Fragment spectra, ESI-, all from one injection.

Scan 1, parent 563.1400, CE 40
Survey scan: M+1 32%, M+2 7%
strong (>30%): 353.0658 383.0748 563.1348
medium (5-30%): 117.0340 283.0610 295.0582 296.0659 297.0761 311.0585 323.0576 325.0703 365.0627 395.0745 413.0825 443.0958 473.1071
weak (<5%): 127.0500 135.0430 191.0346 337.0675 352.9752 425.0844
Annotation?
O=c1cc(-c2ccc(O)cc2)oc2c(C3OC(CO)C(O)C(O)C3O)c(O)c(C3OC(CO)C(O)C3O)c(O)c12 or a close isomer (C26H28O14, [M-H]-). Estimated probability 0.99. tR 3.8 min.
Assigned peaks: 117.0340 C8H5O-; 135.0430 C8H7O2-; 191.0346 C10H7O4-; 283.0610 C16H11O5-; 295.0582 C17H11O5-; 297.0761 C17H13O5-; 311.0585 C10H15O11-; 323.0576 C11H15O11-; 325.0703 C18H13O6-; 337.0675 C19H13O6-; 353.0658 C19H13O7-; 365.0627 C20H13O7-; 383.0748 C20H15O8-; 395.0745 C21H15O8-; 413.0825 C21H17O9-; 425.0844 C22H17O9-; 443.0958 C22H19O10-; 473.1071 C23H21O11- (loss of C3H6O3); 563.1348 C26H27O14- (precursor)
Possible structures for C26H28O14 [M-H]- (probability): Schaftoside, O=c1cc(-c2ccc(O)cc2)oc2c(C3OCC(O)C(O)C3O)c(O)c(C3OC(CO)C(O)C(O)C3O)c(O)c12 (14%); Isoschaftoside, O=c1cc(-c2ccc(O)cc2)oc2c(C3OC(CO)C(O)C(O)C3O)c(O)c(C3OCC(O)C(O)C3O)c(O)c12 (11%); Apigenin 6-C-glucoside 8-C-arabinoside, O=c1cc(-c2ccc(O)cc2)oc2c(C3OC(CO)C(O)C3O)c(O)c(C3OC(CO)C(O)C(O)C3O)c(O)c12 (5%); O=c1cc(-c2ccc(O)cc2)oc2c(C3OC(CO)C(O)C(O)C3O)c(O)c(C3OC(CO)C(O)C3O)c(O)c12 (3%); something else (67%)

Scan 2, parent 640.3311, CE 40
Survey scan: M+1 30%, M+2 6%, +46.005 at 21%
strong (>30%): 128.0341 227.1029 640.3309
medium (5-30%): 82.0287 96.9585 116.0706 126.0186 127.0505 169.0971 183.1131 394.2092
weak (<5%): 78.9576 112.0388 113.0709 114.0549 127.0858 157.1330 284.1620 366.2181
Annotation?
Ion C28H46N7O10-, likely [M-H]- of C28H47N7O10; structure open. Likely class: Carboxylic acids and derivatives. Estimated probability 0.97. tR 3.6 min.
Assigned peaks: 82.0287 C4H4NO-; 113.0709 C5H9N2O-; 116.0706 C5H10NO2-; 126.0186 C5H4NO3-; 127.0505 C5H7N2O2-; 127.0858 C6H11N2O-; 128.0341 C5H6NO3-; 169.0971 C8H13N2O2-; 183.1131 C9H15N2O2-; 394.2092 C18H28N5O5-; 640.3309 C28H46N7O10- (precursor)

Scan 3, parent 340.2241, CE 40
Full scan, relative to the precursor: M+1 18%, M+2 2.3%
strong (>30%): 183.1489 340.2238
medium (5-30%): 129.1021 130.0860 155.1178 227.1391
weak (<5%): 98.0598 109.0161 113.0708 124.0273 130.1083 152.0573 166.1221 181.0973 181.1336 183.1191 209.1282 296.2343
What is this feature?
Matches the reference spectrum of diprotin A. Formula C17H31N3O4, ion [M-H]-, structure CCC(C)C(N)C(=O)N1CCCC1C(=O)NC(C(=O)O)C(C)CC. A positional isomer or stereoisomer could give the same spectrum. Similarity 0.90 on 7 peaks. tR 3.7 min.
Assigned peaks: 129.1021 C6H13N2O-; 130.0860 C6H12NO2-; 155.1178 C8H15N2O-; 183.1489 C10H19N2O-; 209.1282 C11H17N2O2-; 227.1391 C11H19N2O3-; 296.2343 C16H30N3O2- (loss of CO2); 340.2238 C17H30N3O4- (precursor)

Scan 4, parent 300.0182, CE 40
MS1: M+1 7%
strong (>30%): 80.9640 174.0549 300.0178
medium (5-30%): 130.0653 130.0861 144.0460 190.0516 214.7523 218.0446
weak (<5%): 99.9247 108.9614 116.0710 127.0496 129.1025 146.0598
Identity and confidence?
Ion C11H10NO7S-, likely [M-H]- of C11H11NO7S; structure open. Estimated probability 0.92. tR 3.8 min.
Assigned peaks: 80.9640 HO3S-; 130.0653 C9H8N-; 146.0598 C9H8NO-; 174.0549 C10H8NO2-; 218.0446 C11H8NO4- (loss of H2O3S); 300.0178 C11H10NO7S- (precursor)

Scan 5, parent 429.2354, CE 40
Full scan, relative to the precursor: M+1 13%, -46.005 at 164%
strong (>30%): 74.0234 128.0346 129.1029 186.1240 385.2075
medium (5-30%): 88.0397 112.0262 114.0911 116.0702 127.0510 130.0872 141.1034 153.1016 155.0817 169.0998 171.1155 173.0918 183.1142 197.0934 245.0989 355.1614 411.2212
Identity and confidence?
Composition C19H33N4O7-; not identified further. Likely class: Polypeptides. This ion alone may not settle the call. Estimated probability 0.97. tR 3.7 min.
Assigned peaks: 74.0234 C2H4NO2-; 88.0397 C3H6NO2-; 114.0911 C6H12NO-; 116.0702 C5H10NO2-; 127.0510 C5H7N2O2-; 128.0346 C5H6NO3-; 129.1029 C6H13N2O-; 130.0872 C6H12NO2-; 141.1034 C7H13N2O-; 153.1016 C8H13N2O-; 155.0817 C7H11N2O2-; 169.0998 C13H13-; 171.1155 C13H15-; 173.0918 C7H13N2O3-; 186.1240 C8H16N3O2-; 355.1614 C15H23N4O6- (loss of C4H10O); 385.2075 C17H29N4O6- (loss of C2H4O); 411.2212 C19H31N4O6- (loss of H2O)

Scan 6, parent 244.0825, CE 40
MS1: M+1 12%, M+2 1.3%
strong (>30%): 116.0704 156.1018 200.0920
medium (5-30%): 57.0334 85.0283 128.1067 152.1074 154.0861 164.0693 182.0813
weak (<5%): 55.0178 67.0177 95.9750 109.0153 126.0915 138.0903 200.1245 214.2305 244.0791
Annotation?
Composition C10H14NO6-; not identified further. Estimated probability 0.99. tR 3.6 min.
Assigned peaks: 57.0334 C3H5O-; 85.0283 C4H5O2-; 116.0704 C5H10NO2-; 128.1067 C7H14NO-; 154.0861 C8H12NO2- (loss of C2H2O4); 156.1018 C8H14NO2- (loss of C2O4); 164.0693 C9H10NO2- (loss of CH4O4); 182.0813 C9H12NO3- (loss of CH2O3); 200.0920 C9H14NO4- (loss of CO2); 244.0791 C10H14NO6- (precursor)

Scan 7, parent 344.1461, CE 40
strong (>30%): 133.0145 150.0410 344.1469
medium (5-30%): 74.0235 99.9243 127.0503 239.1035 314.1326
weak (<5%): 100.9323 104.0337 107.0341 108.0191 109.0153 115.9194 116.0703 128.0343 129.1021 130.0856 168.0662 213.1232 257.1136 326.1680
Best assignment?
Composition C14H22N3O7-; not identified further. This ion alone may not settle the call. Estimated probability 0.95. tR 3.7 min.
Assigned peaks: 74.0235 C2H4NO2-; 104.0337 C3H6NO3-; 127.0503 C5H7N2O2-; 239.1035 C11H15N2O4-; 257.1136 C11H17N2O5- (loss of C3H5NO2); 314.1326 C13H20N3O6- (loss of CH2O); 344.1469 C14H22N3O7- (precursor)

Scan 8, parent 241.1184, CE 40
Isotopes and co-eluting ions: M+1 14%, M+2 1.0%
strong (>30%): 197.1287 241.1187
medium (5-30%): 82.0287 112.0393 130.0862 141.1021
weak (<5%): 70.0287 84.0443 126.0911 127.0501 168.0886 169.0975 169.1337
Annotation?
Composition C11H17N2O4-; not identified further. Possibly formed in the source. Estimated probability 1.00. tR 3.6 min.
Assigned peaks: 82.0287 C4H4NO-; 112.0393 C5H6NO2-; 127.0501 C5H7N2O2-; 130.0862 C6H12NO2-; 141.1021 C7H13N2O-; 197.1287 C10H17N2O2- (loss of CO2); 241.1187 C11H17N2O4- (precursor)

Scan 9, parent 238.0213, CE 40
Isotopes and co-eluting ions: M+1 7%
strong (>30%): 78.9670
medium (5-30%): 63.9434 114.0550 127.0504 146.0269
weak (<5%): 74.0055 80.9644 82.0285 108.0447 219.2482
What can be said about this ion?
Ion C7H12NO4S2-, likely [M-H]- of C7H13NO4S2; structure open. Estimated probability 0.97. tR 3.6 min.
Assigned peaks: 78.9670 CH3S2-; 82.0285 C4H4NO-; 114.0550 C5H8NO2-; 146.0269 C5H8NO2S- (loss of C2H4O2S)
Possible structures for C7H13NO4S2 [M-H]- (probability): CSSCC(NC(=O)C(C)O)C(=O)O (in silico) (8%); CSSCC(NC(C)C(=O)O)C(=O)O (in silico) (7%); something else (85%)

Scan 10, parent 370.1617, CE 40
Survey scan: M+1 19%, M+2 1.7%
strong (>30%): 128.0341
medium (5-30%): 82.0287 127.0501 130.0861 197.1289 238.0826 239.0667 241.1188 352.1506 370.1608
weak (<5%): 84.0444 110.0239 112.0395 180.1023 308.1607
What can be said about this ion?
Ion C16H24N3O7-, likely [M-H]- of C16H25N3O7; structure open. Estimated probability 0.99. tR 3.7 min.
Assigned peaks: 82.0287 C4H4NO-; 127.0501 C5H7N2O2-; 128.0341 C5H6NO3-; 130.0861 C6H12NO2-; 180.1023 C10H14NO2-; 197.1289 C10H17N2O2-; 239.0667 C10H11N2O5-; 241.1188 C11H17N2O4-; 308.1607 C15H22N3O4- (loss of CH2O3); 352.1506 C16H22N3O6- (loss of H2O); 370.1608 C16H24N3O7- (precursor)

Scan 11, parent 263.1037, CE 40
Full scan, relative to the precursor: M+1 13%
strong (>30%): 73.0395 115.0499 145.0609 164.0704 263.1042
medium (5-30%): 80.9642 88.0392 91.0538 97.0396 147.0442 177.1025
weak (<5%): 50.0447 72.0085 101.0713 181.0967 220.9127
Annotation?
Unassigned. tR 3.7 min.

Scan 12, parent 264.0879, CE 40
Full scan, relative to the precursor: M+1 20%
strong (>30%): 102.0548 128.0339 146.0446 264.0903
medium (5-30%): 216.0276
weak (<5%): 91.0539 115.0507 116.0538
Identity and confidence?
[M-H]- of C13H15NO5: N-Phenylacetylglutamic acid, O=C(O)CCC(NC(=O)Cc1ccccc1)C(=O)O. Estimated probability 0.93. tR 3.7 min.
Assigned peaks: 91.0539 C7H7- from *Cc1ccccc1; 102.0548 C4H8NO2-; 128.0339 C5H6NO3-; 146.0446 C5H8NO4- from *NC(CCC(=O)O)C(=O)O; 216.0276 C11H6NO4- (loss of C2H8O)
Possible structures for C13H15NO5 [M-H]- (probability): N-Phenylacetylglutamic acid, O=C(O)CCC(NC(=O)Cc1ccccc1)C(=O)O (93%); something else (7%)

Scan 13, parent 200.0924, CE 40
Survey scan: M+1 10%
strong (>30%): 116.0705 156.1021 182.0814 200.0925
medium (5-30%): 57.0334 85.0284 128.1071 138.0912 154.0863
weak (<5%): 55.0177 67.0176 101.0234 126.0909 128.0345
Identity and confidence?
Composition C9H14NO4-; not identified further. Estimated probability 1.00. tR 3.6 min.
Assigned peaks: 57.0334 C3H5O-; 85.0284 C4H5O2-; 116.0705 C5H10NO2- (loss of C4H4O2); 128.1071 C7H14NO- (loss of C2O3); 138.0912 C8H12NO- (loss of CH2O3); 154.0863 C8H12NO2- (loss of CH2O2); 156.1021 C8H14NO2- (loss of CO2); 182.0814 C9H12NO3- (loss of H2O); 200.0925 C9H14NO4- (precursor)

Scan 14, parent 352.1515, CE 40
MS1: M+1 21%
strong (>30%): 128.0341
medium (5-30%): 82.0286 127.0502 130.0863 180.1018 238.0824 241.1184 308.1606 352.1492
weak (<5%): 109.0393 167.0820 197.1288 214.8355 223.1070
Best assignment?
Composition C16H22N3O6-; not identified further. This ion alone may not settle the call. Estimated probability 0.97. tR 3.6 min.
Assigned peaks: 82.0286 C4H4NO-; 127.0502 C5H7N2O2-; 128.0341 C5H6NO3-; 130.0863 C6H12NO2-; 180.1018 C10H14NO2-; 197.1288 C10H17N2O2-; 238.0824 C10H12N3O4-; 241.1184 C11H17N2O4-; 308.1606 C15H22N3O4- (loss of CO2); 352.1492 C16H22N3O6- (precursor)

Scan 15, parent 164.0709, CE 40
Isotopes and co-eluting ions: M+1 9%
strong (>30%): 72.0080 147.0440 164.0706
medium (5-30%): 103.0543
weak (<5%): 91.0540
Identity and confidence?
[M-H]- of C9H11NO2: Phenylalanine, NC(Cc1ccccc1)C(=O)O. Likely class: Carboxylic acids and derivatives. Estimated probability 0.97. tR 3.7 min.
Assigned peaks: 72.0080 C2H2NO2- (loss of C7H8); 91.0540 C7H7- from *Cc1ccccc1; 103.0543 C8H7- (loss of CH3NO2); 147.0440 C9H7O2- (loss of NH3); 164.0706 C9H10NO2- (precursor)
Possible structures for C9H11NO2 [M-H]- (probability): Phenylalanine, NC(Cc1ccccc1)C(=O)O (97%); something else (3%)

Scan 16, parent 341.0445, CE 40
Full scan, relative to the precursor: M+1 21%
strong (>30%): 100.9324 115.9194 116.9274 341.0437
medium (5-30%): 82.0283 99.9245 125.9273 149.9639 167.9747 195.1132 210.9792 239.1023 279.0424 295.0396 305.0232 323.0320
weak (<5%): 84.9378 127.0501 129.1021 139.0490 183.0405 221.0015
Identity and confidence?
Unknown. tR 3.6 min.

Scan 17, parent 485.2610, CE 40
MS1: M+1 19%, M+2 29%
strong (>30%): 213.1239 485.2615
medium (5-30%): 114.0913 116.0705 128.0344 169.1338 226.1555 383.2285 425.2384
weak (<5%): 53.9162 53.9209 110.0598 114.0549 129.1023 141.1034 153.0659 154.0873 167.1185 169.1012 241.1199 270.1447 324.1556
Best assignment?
Ion C22H37N4O8-, likely [M+CH3COO]- of C20H34N4O6; structure open. This ion alone may not settle the call. Estimated probability 0.91. tR 3.7 min.
Assigned peaks: 110.0598 C6H8NO-; 114.0549 C5H8NO2-; 114.0913 C6H12NO-; 116.0705 C5H10NO2-; 128.0344 C5H6NO3-; 129.1023 C6H13N2O-; 141.1034 C7H13N2O-; 153.0659 C7H9N2O2-; 154.0873 C8H12NO2-; 167.1185 C9H15N2O-; 169.1012 C13H13-; 169.1338 C9H17N2O-; 213.1239 C10H17N2O3-; 270.1447 C12H20N3O4-; 383.2285 C18H31N4O5-; 425.2384 C20H33N4O6- (loss of C2H4O2); 485.2615 C22H37N4O8- (precursor)

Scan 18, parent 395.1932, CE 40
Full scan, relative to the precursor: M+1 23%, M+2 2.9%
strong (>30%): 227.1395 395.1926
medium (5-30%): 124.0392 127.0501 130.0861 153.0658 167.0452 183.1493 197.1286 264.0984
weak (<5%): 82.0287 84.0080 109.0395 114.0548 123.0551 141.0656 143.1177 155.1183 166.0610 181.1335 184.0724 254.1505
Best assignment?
Composition C18H27N4O6-; not identified further. Estimated probability 1.00. tR 3.6 min.
Assigned peaks: 82.0287 C4H4NO-; 84.0080 C3H2NO2-; 114.0548 C5H8NO2-; 124.0392 C6H6NO2-; 127.0501 C5H7N2O2-; 130.0861 C6H12NO2-; 153.0658 C7H9N2O2-; 166.0610 C7H8N3O2-; 167.0452 C7H7N2O3-; 183.1493 C10H19N2O-; 197.1286 C10H17N2O2-; 227.1395 C11H19N2O3-; 395.1926 C18H27N4O6- (precursor)

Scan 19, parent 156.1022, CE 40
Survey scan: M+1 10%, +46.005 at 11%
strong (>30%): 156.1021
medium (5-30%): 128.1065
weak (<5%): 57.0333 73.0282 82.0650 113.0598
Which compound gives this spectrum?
Composition C8H14NO2-; not identified further. Estimated probability 0.92. tR 3.7 min.
Assigned peaks: 57.0333 C3H5O- (loss of C5H9NO); 73.0282 C3H5O2- (loss of C5H9N); 82.0650 C5H8N- (loss of C3H6O2); 113.0598 C6H9O2- (loss of C2H5N); 128.1065 C7H14NO- (loss of CO); 156.1021 C8H14NO2- (precursor)

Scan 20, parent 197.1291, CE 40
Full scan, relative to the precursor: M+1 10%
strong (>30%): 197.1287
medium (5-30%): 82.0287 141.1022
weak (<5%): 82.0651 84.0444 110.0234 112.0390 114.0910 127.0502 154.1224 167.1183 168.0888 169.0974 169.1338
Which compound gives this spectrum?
Composition C10H17N2O2-; not identified further. Possibly formed in the source. Estimated probability 1.00. tR 3.6 min.
Assigned peaks: 82.0287 C4H4NO-; 84.0444 C4H6NO-; 110.0234 C5H4NO2- (loss of C5H13N); 114.0910 C6H12NO- (loss of C4H5NO); 127.0502 C5H7N2O2- (loss of C5H10); 141.1022 C7H13N2O- (loss of C3H4O); 154.1224 C9H16NO- (loss of HNCO); 169.0974 C8H13N2O2- (loss of C2H4); 169.1338 C9H17N2O- (loss of CO); 197.1287 C10H17N2O2- (precursor)
